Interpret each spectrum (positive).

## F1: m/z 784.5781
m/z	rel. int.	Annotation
81.0702	29
83.0857	25
87.0441	24
89.0598	178	C4H9O2+
95.0855	33
133.0860	104	C6H13O3+
177.1120	28
309.2784	1000	C20H37O2+
353.3048	20
Result: C40H82NO13+; most likely C40H78O13 as [M+NH4]+. No structure assigned. Confidence 0.97. tR 11.4 min.
Structure candidates for C40H78O13 [M+NH4]+, most likely first: CCCCCCCCC=CCCCCCCCC(=O)OCCOCCOCCOCCOCCOCCOCCOCCOCCOCCOCCO (in silico), p=20% | not listed, p=80%

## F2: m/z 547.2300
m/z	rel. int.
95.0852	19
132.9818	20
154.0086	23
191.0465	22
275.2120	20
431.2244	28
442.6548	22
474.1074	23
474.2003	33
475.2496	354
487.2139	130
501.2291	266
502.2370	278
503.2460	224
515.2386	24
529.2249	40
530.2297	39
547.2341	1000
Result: Not annotated. tR 11.4 min.

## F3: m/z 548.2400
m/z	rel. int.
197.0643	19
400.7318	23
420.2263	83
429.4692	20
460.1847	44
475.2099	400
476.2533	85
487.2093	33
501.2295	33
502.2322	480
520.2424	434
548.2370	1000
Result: No annotation. tR 11.5 min.

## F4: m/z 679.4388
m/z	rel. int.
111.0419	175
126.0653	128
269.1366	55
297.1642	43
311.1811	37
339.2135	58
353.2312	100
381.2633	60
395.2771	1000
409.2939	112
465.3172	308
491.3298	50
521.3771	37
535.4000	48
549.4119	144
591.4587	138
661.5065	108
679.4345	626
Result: Not annotated. tR 11.6 min.

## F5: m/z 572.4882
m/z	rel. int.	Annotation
83.0856	57	C6H11+
95.0856	44	C7H11+
97.1009	226	C7H13+
100.0971	26
104.0654	29
107.0856	30
125.0961	473	C8H13O+
143.1069	99	C8H15O2+
153.0916	111	C9H13O2+
171.1020	62	C9H15O3+
189.1123	1000	C9H17O4+
239.2376	36
298.6814	34
323.7113	36
413.3646	62
415.8707	31
460.9880	30
496.7018	33
Result: C33H66NO6+; most likely C33H62O6 as [M+NH4]+. No structure assigned. Class: Fatty Acyls. Confidence 0.97. tR 11.6 min.

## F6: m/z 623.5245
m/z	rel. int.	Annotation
79.0545	124	C6H7+
81.0701	357	C6H9+
83.0856	151	C6H11+
93.0699	585	C7H9+
95.0492	481	C6H7O+
95.0855	474	C7H11+
97.0649	261	C6H9O+
97.1011	200	C7H13+
109.1011	260	C8H13+
113.0597	346	C6H9O2+
121.0648	1000	C8H9O+
121.1012	196	C9H13+
135.1167	131	C10H15+
139.0754	443	C8H11O2+
157.0861	157	C8H13O3+
431.4255	278	C30H55O+
447.3476	148
449.4354	187	C30H57O2+
Result: Ion formula probably C38H71O6+. Confidence 0.53. tR 11.7 min.

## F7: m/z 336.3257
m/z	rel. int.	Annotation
81.0701	931	C6H9+
83.0856	580	C6H11+
93.0699	183	C7H9+
95.0855	973	C7H11+
97.1013	515	C7H13+
107.0856	195	C8H11+
109.1012	668	C8H13+
111.1169	178	C8H15+
121.1010	336	C9H13+
123.1166	323	C9H15+
133.1013	196	C10H13+
135.1167	289	C10H15+
137.1323	194	C10H17+
147.1173	187	C11H15+
149.1326	193	C11H17+
301.2885	385	C22H37+ (H2O + NH3 lost)
319.2993	1000	C22H39O+ (NH3 lost)
336.3257	321	C22H42NO+ precursor
Result: C22H42NO+; most likely C22H41NO as [M+H]+. No structure assigned. Confidence 0.95. tR 11.8 min.

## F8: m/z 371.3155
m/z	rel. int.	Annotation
83.0493	238	C5H7O+
85.1013	60
101.0598	1000	C5H9O2+
111.0441	784	C6H7O2+
129.0546	921	C6H9O3+
147.0652	557	C6H11O4+
Result: C22H42O4, seen as [M+H]+. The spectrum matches Di(2-ethylhexyl) adipate, CCCCC(CC)COC(=O)CCCCC(=O)OCC(CC)CCCC (MSI level 2). Class: Fatty Acyls. tR 11.8 min.

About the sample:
Source given for the study: environmental samples
Acquired on: Q Exactive
Sample: extract: PPL solid-phase extraction, methanol elution; method: C18 reverse phase, positive ESI, Q Exactive; material: seawater dissolved organic matter
Project: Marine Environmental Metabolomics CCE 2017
